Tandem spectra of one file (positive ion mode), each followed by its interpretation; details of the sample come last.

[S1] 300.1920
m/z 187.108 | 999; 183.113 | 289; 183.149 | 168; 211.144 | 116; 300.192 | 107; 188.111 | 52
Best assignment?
Likely formula C14H25N3O4 ([M+H]+, ion C14H26N3O4+). Retention time: 48 s.
Candidates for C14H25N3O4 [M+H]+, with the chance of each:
Ile-Pro-Ala, CCC(C)C(N)C(=O)N1CCCC1C(=O)NC(C)C(=O)O: 8%
Leu-Pro-Ala, CC(C)CC(N)C(=O)N1CCCC1C(=O)NC(C)C(=O)O: 4%
none of these: 88%
Peak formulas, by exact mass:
300.192 C14H26N3O4+ (precursor)
211.144 C11H19N2O2+ (loss of C3H7NO2)
187.108 C8H15N2O3+
183.149 C10H19N2O+
183.113 C9H15N2O2+

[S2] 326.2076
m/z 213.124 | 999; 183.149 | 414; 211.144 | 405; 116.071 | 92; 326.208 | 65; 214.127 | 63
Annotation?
Likely formula C16H27N3O4 ([M+H]+, ion C16H28N3O4+). Likely class: Polypeptides. Retention time: 49 s.
Candidates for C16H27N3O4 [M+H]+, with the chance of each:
Ile-Pro-Pro, CCC(C)C(N)C(=O)N1CCCC1C(=O)N1CCCC1C(=O)O: 47%
Leu-Pro-Pro, CC(C)CC(N)C(=O)N1CCCC1C(=O)N1CCCC1C(=O)O: 32%
none of these: 21%
Peak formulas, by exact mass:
326.208 C16H28N3O4+ (precursor)
213.124 C10H17N2O3+
211.144 C11H19N2O2+
183.149 C10H19N2O+
116.071 C5H10NO2+

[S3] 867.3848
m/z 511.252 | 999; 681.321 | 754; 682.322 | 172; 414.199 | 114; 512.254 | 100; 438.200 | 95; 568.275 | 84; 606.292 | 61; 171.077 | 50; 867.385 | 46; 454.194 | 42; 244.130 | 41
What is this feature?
Unknown. Retention time: 49 s.

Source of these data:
Sample origin: Pseudomonas sp. GM24
Mass spectrometer: Q Exactive
Material: culture supernatant
Method: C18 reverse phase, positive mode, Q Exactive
Strain: Pseudomonas sp. GM24
Medium: R2A
Extract: methanol-water (1:1)
Project: Populus trees 153 microbial isolates
Keywords: Populus tree, Plant-microbiome
